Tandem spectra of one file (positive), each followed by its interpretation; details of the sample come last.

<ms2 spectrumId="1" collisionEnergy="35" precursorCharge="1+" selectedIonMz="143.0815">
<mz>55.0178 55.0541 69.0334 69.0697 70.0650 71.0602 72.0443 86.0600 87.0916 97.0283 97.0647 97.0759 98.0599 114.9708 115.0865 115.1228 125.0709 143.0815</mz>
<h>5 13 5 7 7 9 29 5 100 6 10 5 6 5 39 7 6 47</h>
<label>"C3H3O+ (C3H8N2O lost)" "C4H7+ (C2H4N2O2 lost)" "C4H5O+ (C2H6N2O lost)" "C5H9+ (CH2N2O2 lost)" "C4H8N+ (C2H3NO2 lost)" "C3H7N2+ (C3H4O2 lost)" "C3H6NO+ (C3H5NO lost)" "C4H8NO+ (C2H3NO lost)" "C4H11N2+ (C2O2 lost)" "C5H5O2+ (CH6N2 lost)" "" "C5H9N2+ (CH2O2 lost)" "C5H8NO+ (CH3NO lost)" "" "C5H11N2O+ (CO lost)" "" "C6H9N2O+ (H2O lost)" "C6H11N2O2+ precursor"</label>
</ms2>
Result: The ion is C6H11N2O2+. Eluted at 233 s.
Possible structures for C6H10N2O2 [M+H]+ (probability): 0.30 piperazine-1,4-dicarbaldehyde, O=CN1CCN(C=O)CC1 | 0.06 Cyclo(-Ala-Ala), CC1NC(=O)C(C)NC1=O | 0.04 3-methyl-2-oxopiperazine-1-carbaldehyde, CC1NCCN(C=O)C1=O | 0.03 2-oxo-2-piperazin-1-ylacetaldehyde, O=CC(=O)N1CCNCC1 | 0.03 1-ethylpiperazine-2,3-dione, CCN1CCNC(=O)C1=O | 0.54 not listed

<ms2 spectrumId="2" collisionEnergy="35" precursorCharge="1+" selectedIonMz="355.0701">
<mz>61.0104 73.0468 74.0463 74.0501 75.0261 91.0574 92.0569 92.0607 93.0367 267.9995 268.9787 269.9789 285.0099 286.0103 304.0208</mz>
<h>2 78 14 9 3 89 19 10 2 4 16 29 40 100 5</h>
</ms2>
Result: Unknown. Eluted at 236 s.

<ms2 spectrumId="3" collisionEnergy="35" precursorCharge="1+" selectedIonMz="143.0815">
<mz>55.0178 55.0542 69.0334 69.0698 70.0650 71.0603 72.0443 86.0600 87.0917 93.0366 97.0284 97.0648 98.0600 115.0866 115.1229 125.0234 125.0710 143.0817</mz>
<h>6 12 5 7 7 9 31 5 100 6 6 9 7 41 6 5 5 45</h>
<label>"C3H3O+ (C3H8N2O lost)" "C4H7+ (C2H4N2O2 lost)" "C4H5O+ (C2H6N2O lost)" "C5H9+ (CH2N2O2 lost)" "C4H8N+ (C2H3NO2 lost)" "C3H7N2+ (C3H4O2 lost)" "C3H6NO+ (C3H5NO lost)" "C4H8NO+ (C2H3NO lost)" "C4H11N2+ (C2O2 lost)" "" "C5H5O2+ (CH6N2 lost)" "" "C5H8NO+ (CH3NO lost)" "C5H11N2O+ (CO lost)" "" "" "C6H9N2O+ (H2O lost)" "C6H11N2O2+ precursor"</label>
</ms2>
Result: The ion is C6H11N2O2+. Eluted at 236 s.

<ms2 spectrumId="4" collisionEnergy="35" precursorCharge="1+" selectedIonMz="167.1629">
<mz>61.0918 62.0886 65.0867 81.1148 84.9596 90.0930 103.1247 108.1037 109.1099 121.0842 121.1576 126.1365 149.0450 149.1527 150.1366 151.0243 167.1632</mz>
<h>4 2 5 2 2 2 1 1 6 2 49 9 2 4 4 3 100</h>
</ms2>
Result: Not annotated. Eluted at 238 s.

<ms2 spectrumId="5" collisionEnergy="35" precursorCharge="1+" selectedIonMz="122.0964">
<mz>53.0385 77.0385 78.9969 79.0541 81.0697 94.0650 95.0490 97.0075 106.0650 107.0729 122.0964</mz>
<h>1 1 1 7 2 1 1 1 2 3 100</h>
<label>"C4H5+ (C4H7N lost)" "C6H5+ (C2H7N lost)" "" "C6H7+ (C2H5N lost)" "C6H9+ (C2H3N lost)" "C6H8N+ (C2H4 lost)" "" "" "C7H8N+ (CH4 lost)" "C7H9N+•" "C8H12N+ precursor"</label>
</ms2>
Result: Ion C8H12N+, likely [M+H]+ of C8H11N; structure open. Likely class: Pyridines and derivatives. Eluted at 238 s.
Possible structures for C8H11N [M+H]+ (probability): 0.32 2,4,6-Trimethylpyridine, Cc1cc(C)nc(C)c1 | 0.06 2,3,6-trimethylpyridine, Cc1ccc(C)c(C)n1 | 0.62 not listed

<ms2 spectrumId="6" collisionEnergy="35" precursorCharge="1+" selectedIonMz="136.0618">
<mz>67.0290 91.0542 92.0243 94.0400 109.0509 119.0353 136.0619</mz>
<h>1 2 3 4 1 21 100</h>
<label>"C3H3N2+ (C2H3N3 lost)" "" "C4H2N3+ (CH4N2 lost)" "C4H4N3+ (CH2N2 lost)" "C4H5N4+ (HCN lost)" "C5H3N4+ (NH3 lost)" "C5H6N5+ precursor"</label>
</ms2>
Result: Adenine, C5H5N5, [M+H]+, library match (level 2). SMILES Nc1ncnc2[nH]cnc12. Compound class: Organoheterocyclic compounds > Imidazopyrimidines. Eluted at 240 s.

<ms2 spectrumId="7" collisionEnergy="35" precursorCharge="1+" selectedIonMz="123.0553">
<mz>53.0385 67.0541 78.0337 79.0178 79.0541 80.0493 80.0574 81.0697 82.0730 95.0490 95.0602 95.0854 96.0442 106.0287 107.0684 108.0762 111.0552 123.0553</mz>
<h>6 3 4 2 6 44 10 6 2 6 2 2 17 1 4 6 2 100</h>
<label>"C4H5+ (C2H2N2O lost)" "" "C5H4N+ (CH3NO lost)" "" "" "C5H6N+ (HNCO lost)" "" "" "" "" "" "" "C5H6NO+ (HCN lost)" "C6H4NO+ (NH3 lost)" "" "" "" "C6H7N2O+ precursor"</label>
</ms2>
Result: Tentative: Nicotinamide (C6H6N2O, [M+H]+), O=C(N)c1cccnc1, or a close isomer. Could also be Isonicotinamide (NC(=O)c1ccncc1). Class: Organoheterocyclic compounds > Pyridines and derivatives. Eluted at 241 s.

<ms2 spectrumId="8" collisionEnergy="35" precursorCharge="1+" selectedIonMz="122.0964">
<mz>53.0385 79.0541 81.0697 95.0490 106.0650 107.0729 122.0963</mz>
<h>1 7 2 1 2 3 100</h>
<label>"C4H5+ (C4H7N lost)" "C6H7+ (C2H5N lost)" "C6H9+ (C2H3N lost)" "" "C7H8N+ (CH4 lost)" "C7H9N+•" "C8H12N+ precursor"</label>
</ms2>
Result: Ion C8H12N+, likely [M+H]+ of C8H11N; structure open. Likely class: Pyridines and derivatives. Eluted at 241 s.
Possible structures for C8H11N [M+H]+ (probability): 0.32 2,4,6-Trimethylpyridine, Cc1cc(C)nc(C)c1 | 0.06 2,3,6-trimethylpyridine, Cc1ccc(C)c(C)n1 | 0.62 not listed

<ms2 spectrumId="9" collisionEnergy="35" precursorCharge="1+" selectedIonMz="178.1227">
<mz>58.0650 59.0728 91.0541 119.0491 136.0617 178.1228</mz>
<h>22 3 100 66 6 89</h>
<label>"C3H8N+" "" "C7H7+ (C4H9NO lost)" "C8H7O+ (C3H9N lost)" "" "C11H16NO+ precursor"</label>
</ms2>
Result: The ion is C11H16NO+. Eluted at 242 s.
Possible structures for C11H16NO [M]+ (probability): 0.34 (3-formylphenyl)methyl-trimethylazanium, C[N+](C)(C)Cc1cccc(C=O)c1 | 0.27 (2-formylphenyl)methyl-trimethylazanium, C[N+](C)(C)Cc1ccccc1C=O | 0.16 trimethyl(phenacyl)azanium, C[N+](C)(C)CC(=O)c1ccccc1 | 0.04 (4-formylphenyl)methyl-trimethylazanium, C[N+](C)(C)Cc1ccc(C=O)cc1 | 0.19 not listed

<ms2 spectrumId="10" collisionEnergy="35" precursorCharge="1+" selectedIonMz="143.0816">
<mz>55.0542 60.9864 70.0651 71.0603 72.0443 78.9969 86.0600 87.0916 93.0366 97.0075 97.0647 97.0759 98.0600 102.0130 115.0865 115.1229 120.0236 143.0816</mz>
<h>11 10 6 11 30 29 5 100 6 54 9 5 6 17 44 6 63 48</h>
<label>"C4H7+ (C2H4N2O2 lost)" "" "C4H8N+ (C2H3NO2 lost)" "C3H7N2+ (C3H4O2 lost)" "C3H6NO+ (C3H5NO lost)" "" "C4H8NO+ (C2H3NO lost)" "C4H11N2+ (C2O2 lost)" "" "" "" "C5H9N2+ (CH2O2 lost)" "C5H8NO+ (CH3NO lost)" "" "C5H11N2O+ (CO lost)" "" "" "C6H11N2O2+ precursor"</label>
</ms2>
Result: The ion is C6H11N2O2+. Eluted at 242 s.
Possible structures for C6H10N2O2 [M+H]+ (probability): 0.17 piperazine-1,4-dicarbaldehyde, O=CN1CCN(C=O)CC1 | 0.09 2-methyl-3-oxopiperazine-1-carbaldehyde, CC1C(=O)NCCN1C=O | 0.04 Cyclo(-Ala-Ala), CC1NC(=O)C(C)NC1=O | 0.70 not listed

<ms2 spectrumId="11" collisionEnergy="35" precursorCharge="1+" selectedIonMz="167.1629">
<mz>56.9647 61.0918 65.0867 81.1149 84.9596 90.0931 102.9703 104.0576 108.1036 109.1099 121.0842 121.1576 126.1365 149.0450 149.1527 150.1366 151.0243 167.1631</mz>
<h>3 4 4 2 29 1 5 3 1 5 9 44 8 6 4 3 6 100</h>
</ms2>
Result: Not annotated. Eluted at 242 s.

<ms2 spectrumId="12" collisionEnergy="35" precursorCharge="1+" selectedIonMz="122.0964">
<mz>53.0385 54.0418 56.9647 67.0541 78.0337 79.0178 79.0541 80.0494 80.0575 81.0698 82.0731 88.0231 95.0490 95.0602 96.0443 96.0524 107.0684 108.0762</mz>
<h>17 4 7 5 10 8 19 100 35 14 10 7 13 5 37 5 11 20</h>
<label>"C4H5+ (C4H7N lost)" "" "" "C5H7+ (C3H5N lost)" "C5H4N+ (C3H8 lost)" "" "C6H7+ (C2H5N lost)" "C5H6N+ (C3H6 lost)" "" "C6H9+ (C2H3N lost)" "" "" "" "" "" "" "" ""</label>
</ms2>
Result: The ion is C8H12N+. Eluted at 242 s.

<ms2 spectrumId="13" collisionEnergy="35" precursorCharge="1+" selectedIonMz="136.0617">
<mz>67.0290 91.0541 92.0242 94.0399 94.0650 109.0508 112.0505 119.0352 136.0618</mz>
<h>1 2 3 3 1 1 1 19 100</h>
<label>"C3H3N2+ (C2H3N3 lost)" "" "C4H2N3+ (CH4N2 lost)" "C4H4N3+ (CH2N2 lost)" "" "C4H5N4+ (HCN lost)" "" "C5H3N4+ (NH3 lost)" "C5H6N5+ precursor"</label>
</ms2>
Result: [M+H]+, C5H5N5, Nc1ncnc2[nH]cnc12, Adenine [level 2]. Belongs to Organoheterocyclic compounds / Imidazopyrimidines. Eluted at 243 s.

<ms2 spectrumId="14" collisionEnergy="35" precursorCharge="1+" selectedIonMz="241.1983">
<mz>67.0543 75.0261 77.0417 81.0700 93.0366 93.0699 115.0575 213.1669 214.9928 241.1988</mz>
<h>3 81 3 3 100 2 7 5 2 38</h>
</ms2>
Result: Unknown. Eluted at 246 s.

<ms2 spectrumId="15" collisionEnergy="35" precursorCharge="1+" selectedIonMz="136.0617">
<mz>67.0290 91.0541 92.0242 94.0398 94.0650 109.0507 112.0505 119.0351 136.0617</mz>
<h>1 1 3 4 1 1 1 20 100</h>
<label>"C3H3N2+ (C2H3N3 lost)" "" "C4H2N3+ (CH4N2 lost)" "C4H4N3+ (CH2N2 lost)" "" "C4H5N4+ (HCN lost)" "" "C5H3N4+ (NH3 lost)" "C5H6N5+ precursor"</label>
</ms2>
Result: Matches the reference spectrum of Adenine. Formula C5H5N5, ion [M+H]+, structure Nc1ncnc2[nH]cnc12. Eluted at 246 s.

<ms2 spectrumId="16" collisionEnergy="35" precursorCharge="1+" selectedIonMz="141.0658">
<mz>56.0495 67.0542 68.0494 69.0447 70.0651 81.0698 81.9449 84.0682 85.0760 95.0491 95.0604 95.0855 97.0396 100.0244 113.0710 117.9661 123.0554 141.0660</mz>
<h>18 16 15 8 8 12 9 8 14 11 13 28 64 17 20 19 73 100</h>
<label>"C3H6N+ (C3H3NO2 lost)" "C5H7+ (CH2N2O2 lost)" "C4H6N+ (C2H3NO2 lost)" "C3H5N2+ (C3H4O2 lost)" "C4H8N+ (C2HNO2 lost)" "" "" "" "C4H9N2+ (C2O2 lost)" "" "C5H7N2+ (CH2O2 lost)" "" "C4H5N2O+ (C2H4O lost)" "" "C5H9N2O+ (CO lost)" "" "C6H7N2O+ (H2O lost)" "C6H9N2O2+ precursor"</label>
</ms2>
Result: The ion is C6H9N2O2+. Eluted at 247 s.

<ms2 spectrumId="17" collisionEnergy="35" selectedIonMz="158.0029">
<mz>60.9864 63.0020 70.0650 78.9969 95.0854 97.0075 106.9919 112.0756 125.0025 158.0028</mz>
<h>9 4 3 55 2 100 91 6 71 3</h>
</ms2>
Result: No confident match or formula. Eluted at 247 s.

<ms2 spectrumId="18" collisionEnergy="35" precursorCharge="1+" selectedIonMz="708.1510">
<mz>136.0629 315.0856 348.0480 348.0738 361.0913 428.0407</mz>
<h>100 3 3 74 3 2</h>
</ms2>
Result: Unassigned. Eluted at 248 s.

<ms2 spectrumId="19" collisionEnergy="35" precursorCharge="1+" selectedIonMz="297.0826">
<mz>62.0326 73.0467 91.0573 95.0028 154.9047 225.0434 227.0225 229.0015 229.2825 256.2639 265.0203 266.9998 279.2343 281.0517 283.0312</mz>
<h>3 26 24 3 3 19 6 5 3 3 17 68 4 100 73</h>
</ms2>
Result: No annotation. Eluted at 248 s.

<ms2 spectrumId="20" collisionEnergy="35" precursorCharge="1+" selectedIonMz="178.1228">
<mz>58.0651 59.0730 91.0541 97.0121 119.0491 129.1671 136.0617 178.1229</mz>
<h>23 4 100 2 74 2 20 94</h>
<label>"C3H8N+" "" "C7H7+ (C4H9NO lost)" "" "C8H7O+ (C3H9N lost)" "" "" "C11H16NO+ precursor"</label>
</ms2>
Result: The ion is C11H16NO+. Eluted at 248 s.
Possible structures for C11H16NO [M]+ (probability): 0.38 (2-formylphenyl)methyl-trimethylazanium, C[N+](C)(C)Cc1ccccc1C=O | 0.25 (4-formylphenyl)methyl-trimethylazanium, C[N+](C)(C)Cc1ccc(C=O)cc1 | 0.05 trimethyl-(2-oxo-1-phenylethyl)azanium, C[N+](C)(C)C(C=O)c1ccccc1 | 0.05 trimethyl(phenacyl)azanium, C[N+](C)(C)CC(=O)c1ccccc1 | 0.27 not listed

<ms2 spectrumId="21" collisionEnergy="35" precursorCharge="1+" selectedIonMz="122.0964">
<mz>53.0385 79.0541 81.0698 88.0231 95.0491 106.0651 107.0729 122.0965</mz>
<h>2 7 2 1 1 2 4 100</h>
<label>"C4H5+ (C4H7N lost)" "C6H7+ (C2H5N lost)" "C6H9+ (C2H3N lost)" "" "" "C7H8N+ (CH4 lost)" "C7H9N+•" "C8H12N+ precursor"</label>
</ms2>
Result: Ion C8H12N+, likely [M+H]+ of C8H11N; structure open. Likely class: Pyridines and derivatives. Eluted at 249 s.
Possible structures for C8H11N [M+H]+ (probability): 0.32 2,4,6-Trimethylpyridine, Cc1cc(C)nc(C)c1 | 0.06 2,3,6-trimethylpyridine, Cc1ccc(C)c(C)n1 | 0.62 not listed

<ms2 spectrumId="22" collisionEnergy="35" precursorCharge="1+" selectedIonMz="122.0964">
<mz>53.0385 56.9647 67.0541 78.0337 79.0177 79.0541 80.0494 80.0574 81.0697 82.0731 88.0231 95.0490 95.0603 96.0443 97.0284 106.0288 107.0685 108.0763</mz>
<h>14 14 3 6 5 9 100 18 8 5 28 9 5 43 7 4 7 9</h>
<label>"C4H5+ (C4H7N lost)" "" "" "C5H4N+ (C3H8 lost)" "" "C6H7+ (C2H5N lost)" "C5H6N+ (C3H6 lost)" "" "C6H9+ (C2H3N lost)" "" "" "" "" "" "" "" "" ""</label>
</ms2>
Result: The ion is C8H12N+. Eluted at 249 s.

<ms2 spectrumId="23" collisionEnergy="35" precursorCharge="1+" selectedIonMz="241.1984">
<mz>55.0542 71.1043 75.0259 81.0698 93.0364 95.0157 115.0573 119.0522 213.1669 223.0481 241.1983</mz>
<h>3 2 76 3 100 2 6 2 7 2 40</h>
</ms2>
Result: Not annotated. Eluted at 250 s.

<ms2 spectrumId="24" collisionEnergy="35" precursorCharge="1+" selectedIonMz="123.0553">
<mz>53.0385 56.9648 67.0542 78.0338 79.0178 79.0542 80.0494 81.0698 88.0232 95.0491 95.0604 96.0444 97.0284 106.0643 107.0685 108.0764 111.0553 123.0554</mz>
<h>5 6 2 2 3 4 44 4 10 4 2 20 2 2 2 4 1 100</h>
<label>"C4H5+ (C2H2N2O lost)" "" "" "C5H4N+ (CH3NO lost)" "" "" "C5H6N+ (HNCO lost)" "" "" "" "" "C5H6NO+ (HCN lost)" "" "" "" "" "" "C6H7N2O+ precursor"</label>
</ms2>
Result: Level 3: C6H6N2O | [M+H]+ | Nicotinamide or isomer | C(N)(=O)c1cccnc1 The spectrum does not separate it from Isonicotinamide (NC(=O)c1ccncc1). Compound class: Organoheterocyclic compounds > Pyridines and derivatives. Eluted at 250 s.

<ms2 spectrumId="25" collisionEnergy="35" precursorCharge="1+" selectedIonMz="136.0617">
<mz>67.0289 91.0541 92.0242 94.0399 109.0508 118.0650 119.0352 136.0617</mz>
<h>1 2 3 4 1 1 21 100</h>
<label>"C3H3N2+ (C2H3N3 lost)" "" "C4H2N3+ (CH4N2 lost)" "C4H4N3+ (CH2N2 lost)" "C4H5N4+ (HCN lost)" "" "C5H3N4+ (NH3 lost)" "C5H6N5+ precursor"</label>
</ms2>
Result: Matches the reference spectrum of Adenine. Formula C5H5N5, ion [M+H]+, structure Nc1ncnc2[nH]cnc12. Eluted at 251 s.

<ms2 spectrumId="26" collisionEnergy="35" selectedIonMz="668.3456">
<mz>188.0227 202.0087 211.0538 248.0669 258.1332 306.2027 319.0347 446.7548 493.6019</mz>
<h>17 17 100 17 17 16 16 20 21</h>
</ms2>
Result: No annotation. Eluted at 254 s.

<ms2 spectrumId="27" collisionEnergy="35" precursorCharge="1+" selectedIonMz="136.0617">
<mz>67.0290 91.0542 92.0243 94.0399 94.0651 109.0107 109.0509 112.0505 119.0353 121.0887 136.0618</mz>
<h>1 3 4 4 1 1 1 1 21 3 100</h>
<label>"C3H3N2+ (C2H3N3 lost)" "" "C4H2N3+ (CH4N2 lost)" "C4H4N3+ (CH2N2 lost)" "" "" "C4H5N4+ (HCN lost)" "" "C5H3N4+ (NH3 lost)" "" "C5H6N5+ precursor"</label>
</ms2>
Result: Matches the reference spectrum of Adenine. Formula C5H5N5, ion [M+H]+, structure Nc1ncnc2[nH]cnc12. (Organoheterocyclic compounds / Imidazopyrimidines). Eluted at 254 s.

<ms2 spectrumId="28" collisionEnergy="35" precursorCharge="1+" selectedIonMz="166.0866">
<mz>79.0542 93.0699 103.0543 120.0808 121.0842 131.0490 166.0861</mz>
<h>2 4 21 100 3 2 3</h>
<label>"C6H7+ (C3H5NO2 lost)" "C7H9+ (C2H3NO2 lost)" "C8H7+ (CH5NO2 lost)" "C8H10N+ (CH2O2 lost)" "" "C9H7O+ (H2O + NH3 lost)" "C9H12NO2+ precursor"</label>
</ms2>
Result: C9H11NO2, seen as [M+H]+. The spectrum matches Phenylalanine, NC(Cc1ccccc1)C(=O)O (MSI level 2). Eluted at 255 s.

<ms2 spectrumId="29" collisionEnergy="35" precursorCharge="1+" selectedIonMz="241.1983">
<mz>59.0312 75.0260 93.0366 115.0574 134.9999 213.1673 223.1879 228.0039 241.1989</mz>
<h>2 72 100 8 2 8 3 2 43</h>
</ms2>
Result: Unassigned. Eluted at 257 s.

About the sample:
Source: Homo sapiens
MS platform: Thermo Orbitrap Fusion Lumos Tribrid
This injection: material: pre-infusion CD19 CAR-T cells; clinical group: leukemia; method: reversed-phase positive mode; sample source: CAR-T cells; outcome: Long term responders
Study: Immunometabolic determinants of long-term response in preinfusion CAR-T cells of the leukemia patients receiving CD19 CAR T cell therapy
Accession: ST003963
